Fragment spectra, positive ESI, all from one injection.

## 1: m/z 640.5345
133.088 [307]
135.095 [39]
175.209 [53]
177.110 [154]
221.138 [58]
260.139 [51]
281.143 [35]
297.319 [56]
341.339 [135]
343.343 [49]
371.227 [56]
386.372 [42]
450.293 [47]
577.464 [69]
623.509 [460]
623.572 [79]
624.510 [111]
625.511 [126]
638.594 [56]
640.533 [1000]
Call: Composition C34H74NO9+; not identified further. Confidence 0.98. Eluted at 9.5 min.
Peak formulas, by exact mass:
  341.339 = C22H45O2+
  371.227 = C16H35O9+
  577.464 = C32H65O8+ (loss of C2H9NO)
  623.509 = C34H71O9+ (loss of NH3)
  640.533 = C34H74NO9+ precursor

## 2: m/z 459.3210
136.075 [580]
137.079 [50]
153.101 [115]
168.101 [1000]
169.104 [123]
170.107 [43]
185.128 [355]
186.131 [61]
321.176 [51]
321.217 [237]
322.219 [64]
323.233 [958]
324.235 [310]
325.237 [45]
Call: Ion C27H43N2O4+, likely [M+H]+ of C27H42N2O4; structure open. Likely class: Carboxylic acids and derivatives. Confidence 0.96. Eluted at 5.3 min.
Peak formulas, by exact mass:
  136.075 = C8H10NO+
  168.101 = C9H14NO2+
  185.128 = C9H17N2O2+
  321.217 = C18H29N2O3+
  323.233 = C18H31N2O3+
Possible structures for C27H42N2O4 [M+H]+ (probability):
  0.45 C#CCCCCC(C)C(=O)NCCCCC1C(OC)=CC(=O)N1C(=O)C(C)CCCCC=C
  0.55 none of these

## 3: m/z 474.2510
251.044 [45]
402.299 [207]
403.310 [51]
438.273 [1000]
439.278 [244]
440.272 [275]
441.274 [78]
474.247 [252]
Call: Ion C23H43Cl2NNaO3+, likely [M+Na]+ of C23H43Cl2NO3; structure open. Likely class: Fatty Acyls. Another ion of the same compound would help confirm this. Confidence 0.92. Eluted at 7.1 min.
Peak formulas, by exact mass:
  438.273 = C23H42ClNNaO3+ (loss of HCl)
  474.247 = C23H43Cl2NNaO3+ precursor

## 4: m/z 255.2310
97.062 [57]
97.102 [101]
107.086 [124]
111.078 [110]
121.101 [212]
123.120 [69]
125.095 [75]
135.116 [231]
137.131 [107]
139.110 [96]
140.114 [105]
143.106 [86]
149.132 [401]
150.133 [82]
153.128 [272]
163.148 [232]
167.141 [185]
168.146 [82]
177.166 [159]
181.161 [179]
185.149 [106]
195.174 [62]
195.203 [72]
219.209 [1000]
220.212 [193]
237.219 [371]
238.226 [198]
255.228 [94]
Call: Composition C16H31O2+; not identified further. Confidence 1.00. Eluted at 7.4 min.
Peak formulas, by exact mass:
  97.102 = C7H13+
  107.086 = C8H11+
  121.101 = C9H13+
  125.095 = C8H13O+
  135.116 = C10H15+
  143.106 = C8H15O2+
  153.128 = C10H17O+
  195.174 = C13H23O+ (loss of C3H8O)
  219.209 = C16H27+ (loss of 2 H2O)
  237.219 = C16H29O+ (loss of H2O)

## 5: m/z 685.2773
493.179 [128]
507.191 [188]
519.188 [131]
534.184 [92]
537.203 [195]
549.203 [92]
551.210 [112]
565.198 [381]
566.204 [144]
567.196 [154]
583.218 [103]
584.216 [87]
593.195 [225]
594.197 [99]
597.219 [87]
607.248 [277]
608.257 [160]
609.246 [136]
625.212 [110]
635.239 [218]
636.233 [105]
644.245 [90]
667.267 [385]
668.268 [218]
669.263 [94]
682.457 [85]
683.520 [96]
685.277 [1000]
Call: Ion C35H43ClFN4O7+; neutral C35H42ClFN4O7, RDBE 16; structure open. Eluted at 10.3 min.
Peak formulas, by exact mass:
  534.184 = C31H30ClFNO4+
  583.218 = C31H36ClN2O7+
  593.195 = C33H33ClFNO6+•
  607.248 = C33H37ClFN4O4+ (loss of C2H6O3)
  625.212 = C33H35ClFN2O7+ (loss of C2H8N2)
  635.239 = C34H37ClFN4O5+ (loss of CH6O2)
  667.267 = C35H41ClFN4O6+ (loss of H2O)
  669.263 = C35H41ClFN3O7+•
  685.277 = C35H43ClFN4O7+ precursor

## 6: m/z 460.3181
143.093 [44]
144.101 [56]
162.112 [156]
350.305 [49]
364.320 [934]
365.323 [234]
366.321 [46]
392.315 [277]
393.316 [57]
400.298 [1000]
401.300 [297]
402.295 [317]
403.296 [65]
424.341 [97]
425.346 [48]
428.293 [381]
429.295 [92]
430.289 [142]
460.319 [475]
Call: Ion C25H47ClNO4+, likely [M+H]+ of C25H46ClNO4; structure open. Confidence 0.96. Eluted at 8.6 min.
Peak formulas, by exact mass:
  144.101 = C7H14NO2+
  162.112 = C7H16NO3+
  350.305 = C22H40NO2+
  364.320 = C23H42NO2+ (loss of C2H5ClO2)
  392.315 = C24H42NO3+ (loss of CH5ClO)
  400.298 = C23H43ClNO2+ (loss of C2H4O2)
  424.341 = C25H46NO4+ (loss of HCl)
  428.293 = C24H43ClNO3+ (loss of CH4O)
  460.319 = C25H47ClNO4+ precursor
Possible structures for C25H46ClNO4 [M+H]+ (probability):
  0.09 CCCCCCCCC(Cl)CCCCC=CCCC(=O)N(C)C(COC)COC(C)=O (in silico)
  0.03 CCCCCCCC(Cl)CCCCC=CCCCC(=O)N(C)C(COC)COC(C)=O (in silico)
  0.88 none of these

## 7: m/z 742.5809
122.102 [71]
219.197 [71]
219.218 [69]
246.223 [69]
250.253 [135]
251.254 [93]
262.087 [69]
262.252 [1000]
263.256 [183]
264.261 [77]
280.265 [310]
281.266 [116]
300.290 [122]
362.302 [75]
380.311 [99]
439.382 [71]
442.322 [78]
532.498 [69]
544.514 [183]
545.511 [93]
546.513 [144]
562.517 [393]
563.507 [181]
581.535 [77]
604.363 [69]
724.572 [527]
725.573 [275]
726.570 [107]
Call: Ion C42H80NO9+, likely [M+H]+ of C42H79NO9; structure open. Confidence 0.94. Eluted at 10.3 min.
Peak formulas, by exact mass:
  250.253 = C17H32N+
  262.252 = C18H32N+
  300.290 = C18H38NO2+
  545.511 = C33H69O5+
  546.513 = C40H66+•
  562.517 = C36H68NO3+
  563.507 = C39H65NO+•
  724.572 = C42H78NO8+ (loss of H2O)

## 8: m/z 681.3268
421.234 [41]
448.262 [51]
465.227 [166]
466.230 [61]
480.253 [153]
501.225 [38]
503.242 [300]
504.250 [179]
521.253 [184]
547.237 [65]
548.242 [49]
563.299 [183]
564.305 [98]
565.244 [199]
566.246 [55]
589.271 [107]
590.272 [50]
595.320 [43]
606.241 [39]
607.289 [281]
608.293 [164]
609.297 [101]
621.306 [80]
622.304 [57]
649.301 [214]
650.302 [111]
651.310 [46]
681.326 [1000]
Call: Level 4: C37H41FN8O4 | [M+H]+. Eluted at 9.9 min.
Peak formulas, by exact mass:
  589.271 = C35H34FN6O2+ (loss of C2H8N2O2)
  590.272 = C35H36N5O4+ (loss of C2H6FN3)
  595.320 = C35H40FN6O2+ (loss of C2H2N2O2)
  608.293 = C34H38N7O4+ (loss of C3H4FN)
  609.297 = C35H38FN6O3+ (loss of C2H4N2O)
  621.306 = C35H38FN8O2+ (loss of C2H4O2)
  622.304 = C36H39FN6O3+•
  649.301 = C36H38FN8O3+ (loss of CH4O)
  681.326 = C37H42FN8O4+ precursor

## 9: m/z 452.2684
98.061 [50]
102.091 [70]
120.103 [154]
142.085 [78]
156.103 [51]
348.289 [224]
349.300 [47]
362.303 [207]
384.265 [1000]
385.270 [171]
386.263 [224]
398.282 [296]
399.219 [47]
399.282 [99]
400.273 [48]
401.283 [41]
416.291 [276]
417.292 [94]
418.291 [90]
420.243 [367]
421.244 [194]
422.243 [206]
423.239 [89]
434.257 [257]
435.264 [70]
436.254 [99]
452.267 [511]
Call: Ion C23H44Cl2NO3+, likely [M+H]+ of C23H43Cl2NO3; structure open. Confidence 0.97. Eluted at 7.1 min.
Peak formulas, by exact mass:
  102.091 = C5H12NO+
  142.085 = C7H12NO2+
  384.265 = C22H39ClNO2+ (loss of CH5ClO)
  398.282 = C23H41ClNO2+ (loss of H3ClO)
  399.219 = C23H37Cl2O+ (loss of 2 H2O + NH3)
  416.291 = C23H43ClNO3+ (loss of HCl)
  420.243 = C22H40Cl2NO2+ (loss of CH4O)
  434.257 = C23H42Cl2NO2+ (loss of H2O)
  452.267 = C23H44Cl2NO3+ precursor
Possible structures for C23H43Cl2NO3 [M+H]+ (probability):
  0.18 COCC(CO)N(C)C(=O)CCC=CCCCCC(Cl)CCCCCCCCCl
  0.82 none of these

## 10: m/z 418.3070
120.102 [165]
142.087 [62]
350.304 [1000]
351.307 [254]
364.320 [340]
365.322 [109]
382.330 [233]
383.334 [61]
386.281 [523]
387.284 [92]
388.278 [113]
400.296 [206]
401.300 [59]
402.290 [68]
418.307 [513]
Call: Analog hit: Columbamide J | CCCCCCC(Cl)CCCCC=CCCC(=O)N(C)C(CO)COC | [M+H]+ | delta +28.0313 | +C2H4. So [M+H]+ of C23H44ClNO3. Likely change: C2H4 more (chain two carbons longer, or two methyls). The formula is firmer than the structure. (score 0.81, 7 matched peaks). Eluted at 7.7 min.
Peak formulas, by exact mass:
  120.102 = C5H14NO2+
  350.304 = C22H40NO2+ (loss of CH5ClO)
  364.320 = C23H42NO2+ (loss of H3ClO)
  382.330 = C23H44NO3+ (loss of HCl)
  386.281 = C22H41ClNO2+ (loss of CH4O)
  400.296 = C23H43ClNO2+ (loss of H2O)
  418.307 = C23H45ClNO3+ precursor

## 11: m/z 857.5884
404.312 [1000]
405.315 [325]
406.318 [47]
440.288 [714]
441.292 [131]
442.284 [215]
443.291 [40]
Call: Ion C46H88Cl2N2NaO6+, likely [2M+Na]+ of C23H44ClNO3; structure open. Likely class: Fatty Acyls. Another ion of the same compound would help confirm this. Confidence 0.92. Eluted at 7.7 min.
Peak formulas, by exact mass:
  404.312 = C23H43NNaO3+
  440.288 = C23H44ClNNaO3+

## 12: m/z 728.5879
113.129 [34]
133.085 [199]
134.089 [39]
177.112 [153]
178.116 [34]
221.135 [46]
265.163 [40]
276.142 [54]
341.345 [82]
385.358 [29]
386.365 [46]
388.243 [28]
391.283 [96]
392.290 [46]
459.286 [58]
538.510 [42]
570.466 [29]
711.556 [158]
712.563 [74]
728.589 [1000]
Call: Composition C38H82NO11+; not identified further. Confidence 0.95. Eluted at 9.5 min.
Peak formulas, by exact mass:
  265.163 = C12H25O6+
  276.142 = C12H22NO6+
  391.283 = C24H39O4+
  392.290 = C24H40O4+•
  711.556 = C38H79O11+ (loss of NH3)
  728.589 = C38H82NO11+ precursor

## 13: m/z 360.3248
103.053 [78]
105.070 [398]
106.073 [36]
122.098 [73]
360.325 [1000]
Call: Composition C24H42NO+; not identified further. Likely class: Fatty Acyls. Confidence 1.00. Eluted at 9.0 min.
Peak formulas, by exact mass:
  103.053 = C8H7+
  105.070 = C8H9+
  360.325 = C24H42NO+ precursor

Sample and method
Organism or sample type: Alcyonacea (coral)
Instrument: maXis 4G
Preparation in this study: Extracts analysed on a maXis 4G Q-TOF mass spectrometer.
Sample metadata: method: maXis 4G, LC-MS/MS; material: coral extract
Project: SIO coral
Tags: coral
